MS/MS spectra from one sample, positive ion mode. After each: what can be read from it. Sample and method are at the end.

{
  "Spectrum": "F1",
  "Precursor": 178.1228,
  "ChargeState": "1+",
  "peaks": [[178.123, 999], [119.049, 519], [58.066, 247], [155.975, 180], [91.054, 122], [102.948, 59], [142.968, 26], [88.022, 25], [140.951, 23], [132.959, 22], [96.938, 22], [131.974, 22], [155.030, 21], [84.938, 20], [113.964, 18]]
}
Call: The ion is C11H16NO+. (p = 1.00). Elutes at 16 s.
Annotated peaks: 178.123 C11H16NO+ (precursor) | 119.049 C8H7O+ (loss of C3H9N) | 91.054 C7H7+ (loss of C4H9NO) | 58.066 C3H8N+ (loss of C8H8O)
Candidates for C11H16NO [M]+, with the chance of each: trimethyl(phenacyl)azanium, C[N+](C)(C)CC(=O)c1ccccc1, p=23% | (3-formylphenyl)methyl-trimethylazanium, C[N+](C)(C)Cc1cccc(C=O)c1, p=18% | (2-formylphenyl)methyl-trimethylazanium, C[N+](C)(C)Cc1ccccc1C=O, p=17% | (4-formylphenyl)methyl-trimethylazanium, C[N+](C)(C)Cc1ccc(C=O)cc1, p=4% | not listed, p=38%

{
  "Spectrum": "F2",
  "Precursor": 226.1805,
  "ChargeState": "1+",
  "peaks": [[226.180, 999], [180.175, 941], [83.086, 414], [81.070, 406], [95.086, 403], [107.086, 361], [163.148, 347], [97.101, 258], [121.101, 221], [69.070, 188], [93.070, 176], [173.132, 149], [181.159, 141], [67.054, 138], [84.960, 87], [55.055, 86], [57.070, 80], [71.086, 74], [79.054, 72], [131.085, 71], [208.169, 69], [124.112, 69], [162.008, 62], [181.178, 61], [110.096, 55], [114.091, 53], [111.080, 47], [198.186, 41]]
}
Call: The ion is C13H24NO2+. (p = 1.00). Elutes at 259 s.
Annotated peaks: 226.180 C13H24NO2+ (precursor) | 208.169 C13H22NO+ (loss of H2O) | 198.186 C12H24NO+ (loss of CO) | 181.159 C12H21O+ (loss of CH3NO) | 180.175 C12H22N+ (loss of CH2O2) | 173.132 C13H17+ (loss of 2 H2O + NH3) | 163.148 C12H19+ (loss of CH5NO2) | 131.085 C10H11+ (loss of C3H13NO2) | 124.112 C8H14N+ (loss of C5H10O2) | 121.101 C9H13+ (loss of C4H11NO2) | 114.091 C6H12NO+ (loss of C7H12O) | 111.080 C7H11O+ (loss of C6H13NO) | 110.096 C7H12N+ (loss of C6H12O2) | 107.086 C8H11+ (loss of C5H13NO2) | 97.101 C7H13+ (loss of C6H11NO2) | 95.086 C7H11+ (loss of C6H13NO2) | 93.070 C7H9+ (loss of C6H15NO2) | 83.086 C6H11+ (loss of C7H13NO2) | 81.070 C6H9+ (loss of C7H15NO2) | 79.054 C6H7+ (loss of C7H17NO2) | 71.086 C5H11+ (loss of C8H13NO2) | 69.070 C5H9+ (loss of C8H15NO2) | 67.054 C5H7+ (loss of C8H17NO2) | 57.070 C4H9+ (loss of C9H15NO2) | 55.055 C4H7+ (loss of C9H17NO2)
Candidates, with the chance of each: 13-amino-13-oxotridecanoic acid, NC(=O)CCCCCCCCCCCC(=O)O as [M+H-H2O]+ (in silico), p=9% | azacyclotetradecane-2,14-dione, O=C1CCCCCCCCCCCC(=O)N1 as [M+H]+, p=3% | 12-(methylamino)-12-oxododecanoic acid, CNC(=O)CCCCCCCCCCC(=O)O as [M+H-H2O]+, p=3% | not listed, p=85%

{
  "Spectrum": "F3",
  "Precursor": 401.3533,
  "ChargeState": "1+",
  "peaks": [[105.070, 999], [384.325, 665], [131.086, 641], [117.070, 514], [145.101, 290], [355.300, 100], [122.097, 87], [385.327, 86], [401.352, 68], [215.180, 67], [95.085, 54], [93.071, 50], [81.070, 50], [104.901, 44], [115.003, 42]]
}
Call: The ion is C26H45N2O+. (p = 1.00). Elutes at 336 s.
Annotated peaks: 401.352 C26H45N2O+ (precursor) | 384.325 C26H42NO+ (loss of NH3) | 355.300 C25H39O+ (loss of CH6N2) | 215.180 C16H23+ (loss of C10H22N2O) | 145.101 C11H13+ | 131.086 C10H11+ | 122.097 C8H12N+ | 117.070 C9H9+ | 105.070 C8H9+ | 95.085 C7H11+ | 93.071 C7H9+ | 81.070 C6H9+

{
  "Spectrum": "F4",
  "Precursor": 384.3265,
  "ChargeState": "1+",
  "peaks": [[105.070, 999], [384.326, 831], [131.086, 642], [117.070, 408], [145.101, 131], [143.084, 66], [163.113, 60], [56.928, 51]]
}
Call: The ion is C26H42NO+. (p = 0.99). Elutes at 336 s.
Annotated peaks: 384.326 C26H42NO+ (precursor) | 145.101 C11H13+ | 131.086 C10H11+ | 117.070 C9H9+ | 105.070 C8H9+

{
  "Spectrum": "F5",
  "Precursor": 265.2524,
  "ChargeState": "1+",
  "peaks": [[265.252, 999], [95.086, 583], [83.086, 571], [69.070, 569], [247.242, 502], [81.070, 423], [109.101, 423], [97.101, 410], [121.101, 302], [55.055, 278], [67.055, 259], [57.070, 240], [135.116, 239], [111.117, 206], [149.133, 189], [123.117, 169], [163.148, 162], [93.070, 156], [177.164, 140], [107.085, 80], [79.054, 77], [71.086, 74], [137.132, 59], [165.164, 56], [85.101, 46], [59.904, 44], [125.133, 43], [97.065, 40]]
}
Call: FA 18:1, C18H34O2, [M+H-H2O]+ (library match). Double-bond position and branching are not determined. Compound class: fatty acid. Elutes at 414 s.
Annotated peaks: 265.252 C18H33O+ (precursor) | 247.242 C18H31+ (loss of H2O) | 177.164 C13H21+ (loss of C5H12O) | 165.164 C12H21+ (loss of C6H12O) | 163.148 C12H19+ (loss of C6H14O) | 149.133 C11H17+ (loss of C7H16O) | 137.132 C10H17+ (loss of C8H16O) | 135.116 C10H15+ (loss of C8H18O) | 125.133 C9H17+ (loss of C9H16O) | 123.117 C9H15+ (loss of C9H18O) | 121.101 C9H13+ (loss of C9H20O) | 111.117 C8H15+ (loss of C10H18O) | 109.101 C8H13+ (loss of C10H20O) | 107.085 C8H11+ (loss of C10H22O) | 97.101 C7H13+ (loss of C11H20O) | 97.065 C6H9O+ (loss of C12H24) | 95.086 C7H11+ (loss of C11H22O) | 93.070 C7H9+ (loss of C11H24O) | 85.101 C6H13+ (loss of C12H20O) | 83.086 C6H11+ (loss of C12H22O) | 81.070 C6H9+ (loss of C12H24O) | 79.054 C6H7+ (loss of C12H26O) | 71.086 C5H11+ (loss of C13H22O) | 69.070 C5H9+ (loss of C13H24O) | 67.055 C5H7+ (loss of C13H26O) | 57.070 C4H9+ | 55.055 C4H7+

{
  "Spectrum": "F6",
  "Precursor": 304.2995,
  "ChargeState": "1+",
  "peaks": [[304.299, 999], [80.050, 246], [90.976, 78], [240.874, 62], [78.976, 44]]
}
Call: The ion is C21H38N+. Class: Pyridines and derivatives. (p = 0.96). Elutes at 467 s.
Annotated peaks: 304.299 C21H38N+ (precursor) | 80.050 C5H6N+

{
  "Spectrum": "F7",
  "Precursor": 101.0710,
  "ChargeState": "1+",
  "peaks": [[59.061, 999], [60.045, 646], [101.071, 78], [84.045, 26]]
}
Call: The ion is C4H9N2O+. (p = 1.00). Elutes at 533 s.
Annotated peaks: 101.071 C4H9N2O+ (precursor) | 60.045 C2H6NO+ (loss of C2H3N) | 59.061 C2H7N2+ (loss of C2H2O)

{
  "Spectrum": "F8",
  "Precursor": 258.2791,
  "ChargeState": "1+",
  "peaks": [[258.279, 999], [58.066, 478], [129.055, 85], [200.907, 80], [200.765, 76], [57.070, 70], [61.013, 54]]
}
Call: The ion is C16H36NO+. (p = 0.92). Elutes at 548 s.
Annotated peaks: 258.279 C16H36NO+ (precursor) | 58.066 C3H8N+ | 57.070 C4H9+

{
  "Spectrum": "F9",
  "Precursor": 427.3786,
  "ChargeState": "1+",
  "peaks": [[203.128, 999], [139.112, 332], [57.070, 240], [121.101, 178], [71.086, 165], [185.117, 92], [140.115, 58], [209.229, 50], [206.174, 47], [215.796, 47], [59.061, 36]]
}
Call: Ion C26H51O4+, likely [M+H]+ of C26H50O4; structure open. Class: Fatty Acyls. (p = 0.99). Elutes at 581 s.
Annotated peaks: 203.128 C10H19O4+ | 185.117 C10H17O3+ | 139.112 C9H15O+ | 121.101 C9H13+ | 71.086 C5H11+ | 57.070 C4H9+
Candidates for C26H50O4 [M+H]+, with the chance of each: bis (2ethylhexyl) sebacate, CCCCC(CC)COC(=O)CCCCCCCCC(=O)OCC(CC)CCCC, p=30% | Dioctyl sebacate, CCCCCCCCOC(=O)CCCCCCCCC(=O)OCCCCCCCC, p=15% | bis(6-methylheptyl) decanedioate, CC(C)CCCCCOC(=O)CCCCCCCCC(=O)OCCCCCC(C)C, p=5% | bis(2,2,4-trimethylpentyl) decanedioate, CC(C)CC(C)(C)COC(=O)CCCCCCCCC(=O)OCC(C)(C)CC(C)C, p=3% | not listed, p=47%

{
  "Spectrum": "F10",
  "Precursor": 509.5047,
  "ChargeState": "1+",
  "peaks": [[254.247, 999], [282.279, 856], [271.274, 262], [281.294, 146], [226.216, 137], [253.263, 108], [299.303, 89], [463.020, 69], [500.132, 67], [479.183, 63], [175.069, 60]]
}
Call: Ion C32H65N2O2+, likely [M+H]+ of C32H64N2O2; structure open. Class: Fatty Acyls. (p = 0.92). Elutes at 628 s.
Annotated peaks: 282.279 C18H36NO+ | 281.294 C18H37N2+ | 271.274 C16H35N2O+ | 254.247 C16H32NO+ | 253.263 C16H33N2+ | 226.216 C14H28NO+
Candidates for C32H64N2O2 [M+H]+, with the chance of each: N-[2-(tetradecanoylamino)ethyl]hexadecanamide, CCCCCCCCCCCCCCCC(=O)NCCNC(=O)CCCCCCCCCCCCC, p=50% | not listed, p=50%

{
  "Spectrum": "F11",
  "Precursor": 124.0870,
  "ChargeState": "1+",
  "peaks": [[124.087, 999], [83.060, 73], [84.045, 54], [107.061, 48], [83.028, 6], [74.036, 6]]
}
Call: The ion is C6H10N3+. Class: Diazines. (p = 1.00). Elutes at 685 s.
Annotated peaks: 124.087 C6H10N3+ (precursor) | 107.061 C6H7N2+ (loss of NH3) | 83.060 C4H7N2+ (loss of C2H3N)

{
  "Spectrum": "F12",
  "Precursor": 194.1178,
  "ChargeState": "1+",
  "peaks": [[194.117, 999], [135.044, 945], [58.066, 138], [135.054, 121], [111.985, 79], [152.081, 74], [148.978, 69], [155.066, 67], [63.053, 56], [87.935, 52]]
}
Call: Ion C11H16NO2+, likely [M+H]+ of C11H15NO2; structure open. (p = 0.95). Elutes at 696 s.
Annotated peaks: 194.117 C11H16NO2+ (precursor) | 135.044 C8H7O2+ (loss of C3H9N) | 58.066 C3H8N+ (loss of C8H8O2)
Candidates for C11H15NO2 [M+H]+, with the chance of each: 1,3-Benzodioxolylbutanamine, CCC(N)Cc1ccc2c(c1)OCO2, p=9% | CNC(C)Cc1cccc(C(=O)O)c1 (in silico), p=3% | not listed, p=88%

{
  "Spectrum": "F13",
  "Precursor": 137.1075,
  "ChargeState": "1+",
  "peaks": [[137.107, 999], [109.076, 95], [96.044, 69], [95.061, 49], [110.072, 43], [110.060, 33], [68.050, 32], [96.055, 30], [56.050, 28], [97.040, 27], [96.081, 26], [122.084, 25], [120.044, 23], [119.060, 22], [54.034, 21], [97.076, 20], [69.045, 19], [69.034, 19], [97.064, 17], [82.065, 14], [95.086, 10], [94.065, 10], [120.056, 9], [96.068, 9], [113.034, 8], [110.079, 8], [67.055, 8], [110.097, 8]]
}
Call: The ion is C8H13N2+. (p = 0.98). Elutes at 704 s.
Annotated peaks: 137.107 C8H13N2+ (precursor) | 122.084 C7H10N2+• | 110.097 C7H12N+ (loss of HCN) | 109.076 C6H9N2+ (loss of C2H4) | 97.076 C5H9N2+ (loss of C3H4) | 96.081 C6H10N+ (loss of C2H3N) | 95.086 C7H11+ (loss of CH2N2) | 95.061 C5H7N2+ (loss of C3H6) | 94.065 C6H8N+ (loss of C2H5N) | 82.065 C5H8N+ (loss of C3H5N) | 69.045 C3H5N2+ (loss of C5H8) | 68.050 C4H6N+ (loss of C4H7N) | 67.055 C5H7+ (loss of C3H6N2) | 56.050 C3H6N+ (loss of C5H7N) | 54.034 C3H4N+ (loss of C5H9N)
Candidates for C8H12N2 [M+H]+, with the chance of each: 2-ethyl-3,5-dimethylpyrazine, CCc1ncc(C)nc1C, p=14% | 2,3,5,6-Tetramethylpyrazine, Cc1nc(C)c(C)nc1C, p=6% | 3-Ethyl-2,5-dimethylpyrazine, CCc1nc(C)cnc1C, p=6% | 2-Isopropyl-5-methylpyrazine, Cc1cnc(C(C)C)cn1, p=4% | 5-Ethyl-2,3-dimethylpyrazine, CCc1cnc(C)c(C)n1, p=3% | not listed, p=67%

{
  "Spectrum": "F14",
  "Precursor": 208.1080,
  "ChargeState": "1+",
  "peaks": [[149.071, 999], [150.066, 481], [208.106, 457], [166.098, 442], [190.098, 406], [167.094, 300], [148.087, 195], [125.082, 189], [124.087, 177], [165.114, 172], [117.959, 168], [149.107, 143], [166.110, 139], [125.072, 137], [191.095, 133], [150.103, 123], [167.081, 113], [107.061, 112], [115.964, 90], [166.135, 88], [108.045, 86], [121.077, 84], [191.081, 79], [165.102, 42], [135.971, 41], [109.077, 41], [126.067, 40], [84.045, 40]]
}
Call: Ion C10H14N3O2+, likely [M+H]+ of C10H13N3O2; structure open. (p = 0.81). Elutes at 705 s.
Annotated peaks: 208.106 C10H14N3O2+ (precursor) | 190.098 C10H12N3O+ (loss of H2O) | 167.094 C9H13NO2+• | 167.081 C8H11N2O2+ (loss of C2H3N) | 166.110 C9H14N2O+• | 166.098 C8H12N3O+ (loss of C2H2O) | 165.102 C9H13N2O+ (loss of HNCO) | 150.103 C8H12N3+ (loss of C2H2O2) | 150.066 C7H8N3O+ (loss of C3H6O) | 149.107 C9H13N2+ (loss of CHNO2) | 149.071 C8H9N2O+ (loss of C2H5NO) | 148.087 C8H10N3+ (loss of C2H4O2) | 125.072 C6H9N2O+ (loss of C4H5NO) | 124.087 C6H10N3+ (loss of C4H4O2) | 121.077 C7H9N2+ (loss of C3H5NO2) | 109.077 C6H9N2+ (loss of C4H5NO2) | 108.045 C6H6NO+ (loss of C4H8N2O) | 107.061 C6H7N2+ (loss of C4H7NO2)

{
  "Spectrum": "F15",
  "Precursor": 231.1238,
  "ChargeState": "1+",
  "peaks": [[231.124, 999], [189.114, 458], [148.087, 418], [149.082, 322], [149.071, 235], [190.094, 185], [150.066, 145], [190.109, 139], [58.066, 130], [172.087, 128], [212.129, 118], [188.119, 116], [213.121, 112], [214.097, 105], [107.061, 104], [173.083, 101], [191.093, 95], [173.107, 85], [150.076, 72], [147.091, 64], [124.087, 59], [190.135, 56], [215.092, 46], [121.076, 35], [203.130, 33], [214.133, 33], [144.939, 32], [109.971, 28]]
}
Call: The ion is C12H15N4O+. (p = 0.99). Elutes at 706 s.
Annotated peaks: 231.124 C12H15N4O+ (precursor) | 215.092 C11H11N4O+ (loss of CH4) | 214.097 C12H12N3O+ (loss of NH3) | 203.130 C11H15N4+ (loss of CO) | 191.093 C9H11N4O+ (loss of C3H4) | 190.109 C11H14N2O+• | 189.114 C10H13N4+ (loss of C2H2O) | 188.119 C11H14N3+ (loss of HNCO) | 173.107 C11H13N2+ (loss of CH2N2O) | 173.083 C9H9N4+ (loss of C3H6O) | 172.087 C10H10N3+ (loss of C2H5NO) | 150.066 C7H8N3O+ (loss of C5H7N) | 149.082 C7H9N4+ (loss of C5H6O) | 149.071 C8H9N2O+ (loss of C4H6N2) | 148.087 C8H10N3+ (loss of C4H5NO) | 147.091 C9H11N2+ (loss of C3H4N2O) | 124.087 C6H10N3+ (loss of C6H5NO) | 121.076 C7H9N2+ (loss of C5H6N2O) | 107.061 C6H7N2+ (loss of C6H8N2O) | 58.066 C3H8N+ (loss of C9H7N3O)

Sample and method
Acquired on: Q Exactive
Method: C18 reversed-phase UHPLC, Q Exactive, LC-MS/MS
Run type: blank
Study: ONR - Primary - Standards
Tags: metabolomics, ONR, SEED, Standards
Accession: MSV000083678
